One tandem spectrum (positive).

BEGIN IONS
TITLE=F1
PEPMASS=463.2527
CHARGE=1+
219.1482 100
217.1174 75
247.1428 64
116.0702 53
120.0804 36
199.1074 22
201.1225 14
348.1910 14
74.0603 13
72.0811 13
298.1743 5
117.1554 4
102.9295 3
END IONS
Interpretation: C23H35N4O6+; most likely C23H34N4O6 as [M+H]+. No structure assigned. Likely class: Carboxylic acids and derivatives. Retention 9.8 min.
Ranked candidates for C23H34N4O6 [M+H]+: 24% CC(C)C(NC(=O)C(N)Cc1ccccc1)C(=O)NC(C(=O)N1CCCC1C(=O)O)C(C)O (in silico); 76% not listed
Peak assignments: 348.1910: C18H26N3O4+ (C5H9NO2 lost); 298.1743: C14H24N3O4+ (C9H11NO2 lost); 247.1428: C14H19N2O2+; 219.1482: C13H19N2O+; 217.1174: C9H17N2O4+; 201.1225: C9H17N2O3+; 199.1074: C9H15N2O3+; 120.0804: C8H10N+; 116.0702: C5H10NO2+; 74.0603: C3H8NO+; 72.0811: C4H10N+

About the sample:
Sample origin: Pseudovibrio ascidiaceicola
MS platform: Q Exactive Plus
Preparation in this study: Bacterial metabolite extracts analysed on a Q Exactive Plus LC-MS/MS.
Run details: material: bacterial metabolite extract; setting: Wadden Sea isolate
Study: microbeMASST submission MPI Bremen
